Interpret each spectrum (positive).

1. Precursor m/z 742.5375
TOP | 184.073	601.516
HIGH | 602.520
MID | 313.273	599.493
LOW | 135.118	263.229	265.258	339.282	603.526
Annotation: Composition C41H77NO8P+; not identified further. Class: Glycerophospholipids. RT = 7.0 min.
Fragment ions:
135.118 C10H15+
184.073 C5H15NO4P+
313.273 C19H37O3+
601.516 C39H69O4+

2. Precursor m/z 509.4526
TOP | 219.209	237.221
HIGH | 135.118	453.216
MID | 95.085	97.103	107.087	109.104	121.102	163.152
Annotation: Composition C32H61O4+; not identified further. Class: Fatty Acyls. RT = 7.1 min.
Fragment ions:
95.085 C7H11+
107.087 C8H11+
121.102 C9H13+
219.209 C16H27+
237.221 C16H29O+

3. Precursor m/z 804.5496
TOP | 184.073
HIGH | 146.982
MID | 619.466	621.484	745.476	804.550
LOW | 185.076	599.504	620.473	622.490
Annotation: Lipid PC 38:7 (C46H78NO8P, [M+H]+); chains and positions are not fixed. RT = 7.3 min.
Fragment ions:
184.073 C5H15NO4P+
599.504 C39H67O4+
745.476 C43H70O8P+ (loss of C3H9N)
804.550 C46H79NO8P+ precursor

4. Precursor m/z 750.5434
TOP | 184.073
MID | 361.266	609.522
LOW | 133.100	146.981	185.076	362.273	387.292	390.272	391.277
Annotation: Composition C43H77NO7P+; not identified further. Class: Glycerophospholipids. RT = 7.4 min.
Fragment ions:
133.100 C10H13+
184.073 C5H15NO4P+

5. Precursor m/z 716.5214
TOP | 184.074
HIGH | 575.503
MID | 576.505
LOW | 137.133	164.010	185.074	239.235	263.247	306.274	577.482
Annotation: Composition C39H75NO8P+; not identified further. Class: Glycerophospholipids. RT = 7.4 min.
Fragment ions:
239.235 C16H31O+
575.503 C37H67O4+
577.482 C36H65O5+

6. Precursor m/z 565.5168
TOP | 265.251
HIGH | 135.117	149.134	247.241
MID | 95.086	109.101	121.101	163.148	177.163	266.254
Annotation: Composition C36H69O4+; not identified further. Class: Fatty Acyls. RT = 7.6 min.
Fragment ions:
95.086 C7H11+
109.101 C8H13+
121.101 C9H13+
135.117 C10H15+
149.134 C11H17+
163.148 C12H19+
177.163 C13H21+
247.241 C18H31+
265.251 C18H33O+

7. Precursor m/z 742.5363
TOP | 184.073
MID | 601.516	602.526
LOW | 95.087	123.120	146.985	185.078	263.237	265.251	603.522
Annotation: Composition C41H77NO8P+; not identified further. Class: Glycerophospholipids. RT = 7.7 min.
Fragment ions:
184.073 C5H15NO4P+
601.516 C39H69O4+
602.526 C35H73NO4P+

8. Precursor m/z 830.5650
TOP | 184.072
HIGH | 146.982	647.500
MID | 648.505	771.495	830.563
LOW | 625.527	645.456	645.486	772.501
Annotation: Composition C46H82NNaO8P+; not identified further. Class: Glycerophospholipids. RT = 7.8 min.
Fragment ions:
146.982 C2H5NaO4P+
771.495 C43H73NaO8P+ (loss of C3H9N)
830.563 C46H82NNaO8P+ precursor

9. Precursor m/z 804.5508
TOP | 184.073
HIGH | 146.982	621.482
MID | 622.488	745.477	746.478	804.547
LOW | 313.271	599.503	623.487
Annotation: Composition C44H80NNaO8P+; not identified further. Class: Glycerophospholipids. RT = 8.0 min.
Fragment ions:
146.982 C2H5NaO4P+
745.477 C41H71NaO8P+ (loss of C3H9N)
804.547 C44H80NNaO8P+ precursor

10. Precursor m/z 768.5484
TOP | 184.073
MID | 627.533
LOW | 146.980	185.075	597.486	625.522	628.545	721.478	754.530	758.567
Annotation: Composition C43H79NO8P+; not identified further. Class: Glycerophospholipids. RT = 8.1 min.
Fragment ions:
184.073 C5H15NO4P+
627.533 C41H71O4+
754.530 C42H77NO8P+ (loss of CH2)

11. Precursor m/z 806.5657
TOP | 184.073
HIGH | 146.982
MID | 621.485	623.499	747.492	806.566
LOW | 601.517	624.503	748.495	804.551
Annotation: Likely formula C46H80NO8P ([M+H]+, ion C46H81NO8P+). Class: Glycerophospholipids. RT = 8.3 min.
Fragment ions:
184.073 C5H15NO4P+
601.517 C39H69O4+
747.492 C43H72O8P+ (loss of C3H9N)
806.566 C46H81NO8P+ precursor

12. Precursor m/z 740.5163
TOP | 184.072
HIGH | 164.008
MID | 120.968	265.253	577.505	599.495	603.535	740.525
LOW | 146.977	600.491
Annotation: Composition C39H76NNaO8P+; not identified further. Class: Glycerophospholipids. Another ion of the same compound would help confirm this. RT = 8.4 min.
Fragment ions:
120.968 C2H2O4P+
164.008 C2H8NNaO4P+
265.253 C18H33O+
603.535 C37H72NaO4+
740.525 C39H76NNaO8P+ precursor

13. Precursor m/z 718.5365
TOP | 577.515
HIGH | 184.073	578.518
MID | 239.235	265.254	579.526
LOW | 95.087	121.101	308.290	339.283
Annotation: Composition C39H77NO8P+; not identified further. Class: Glycerophospholipids. RT = 8.4 min.
Fragment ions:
95.087 C7H11+
121.101 C9H13+
184.073 C5H15NO4P+
239.235 C16H31O+
265.254 C18H33O+
577.515 C37H69O4+

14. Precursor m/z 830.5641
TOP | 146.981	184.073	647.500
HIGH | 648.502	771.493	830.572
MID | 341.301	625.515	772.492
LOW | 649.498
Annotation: Lipid PC 38:5 (C46H82NO8P, [M+Na]+); chains and positions are not fixed. RT = 8.5 min.
Fragment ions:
146.981 C2H5NaO4P+
341.301 C21H41O3+
771.493 C43H73NaO8P+ (loss of C3H9N)
772.492 C42H72NNaO8P+ (loss of C4H10)
830.572 C46H82NNaO8P+ precursor

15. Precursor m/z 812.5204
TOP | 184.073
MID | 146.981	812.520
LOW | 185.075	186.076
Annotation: Composition C45H76NNaO8P+; not identified further. Class: Glycerophospholipids. Another ion of the same compound would help confirm this. RT = 8.5 min.
Fragment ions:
146.981 C2H5NaO4P+
812.520 C45H76NNaO8P+ precursor

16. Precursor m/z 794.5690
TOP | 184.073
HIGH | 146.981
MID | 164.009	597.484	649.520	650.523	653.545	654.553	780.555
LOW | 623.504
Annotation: Composition C45H81NO8P+; not identified further. Class: Glycerophospholipids. RT = 8.6 min.
Fragment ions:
164.009 C4H7NO4P+
184.073 C5H15NO4P+
650.523 C39H73NO4P+
654.553 C39H77NO4P+
780.555 C44H79NO8P+ (loss of CH2)

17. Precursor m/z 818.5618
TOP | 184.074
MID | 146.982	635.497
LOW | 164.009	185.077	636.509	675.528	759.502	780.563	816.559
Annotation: Composition C45H82NNaO8P+; not identified further. Class: Glycerophospholipids. RT = 8.6 min

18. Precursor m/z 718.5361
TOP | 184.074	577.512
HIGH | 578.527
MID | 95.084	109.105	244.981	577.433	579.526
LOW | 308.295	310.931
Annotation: Composition C39H77NO8P+; not identified further. Class: Glycerophospholipids. RT = 8.9 min.
Fragment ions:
95.084 C7H11+
308.295 C20H38NO+
578.527 C33H73NO4P+

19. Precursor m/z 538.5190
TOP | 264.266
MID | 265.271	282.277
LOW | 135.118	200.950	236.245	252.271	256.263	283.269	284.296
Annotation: Level 3: Cer 18:1;O2/16:0 | C34H67NO3 | [M+H]+. RT = 9.4 min.
Fragment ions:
256.263 C16H34NO+
264.266 C18H34N+
282.277 C18H36NO+

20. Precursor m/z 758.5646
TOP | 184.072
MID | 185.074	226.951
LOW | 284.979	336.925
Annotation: Fragments are those of a phosphatidylcholine. Mass fits PC 34:2, C42H80NO8P, as [M+H]+. RT = 11.7 min.
Fragment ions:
184.072 C5H15NO4P+

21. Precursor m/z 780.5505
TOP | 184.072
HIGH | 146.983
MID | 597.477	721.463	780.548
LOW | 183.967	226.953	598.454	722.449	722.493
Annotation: Likely formula C44H78NO8P ([M+H]+, ion C44H79NO8P+). Class: Glycerophospholipids. RT = 11.8 min.
Fragment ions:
146.983 C4H4O4P+
184.072 C5H15NO4P+
598.454 C34H65NO5P+
780.548 C44H79NO8P+ precursor

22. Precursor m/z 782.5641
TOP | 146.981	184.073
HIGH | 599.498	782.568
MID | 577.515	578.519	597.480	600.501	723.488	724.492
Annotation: Composition C42H82NNaO8P+; not identified further. Class: Glycerophospholipids. RT = 12.3 min.
Fragment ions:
146.981 C2H5NaO4P+
723.488 C39H73NaO8P+ (loss of C3H9N)
782.568 C42H82NNaO8P+ precursor

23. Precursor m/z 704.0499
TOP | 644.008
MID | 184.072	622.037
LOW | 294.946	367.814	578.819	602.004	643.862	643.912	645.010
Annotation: Formula only (level 4): C18H20F3N3O23, [M+H]+. RT = 12.6 min.
Fragment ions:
644.008 C15H16F2N3O23+ (loss of C3H5F)

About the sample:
Source given for the study: animalia
MS platform: maXis
Preparation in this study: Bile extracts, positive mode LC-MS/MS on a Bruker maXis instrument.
Method: positive mode LC-MS/MS, maXis
Material: bile
Data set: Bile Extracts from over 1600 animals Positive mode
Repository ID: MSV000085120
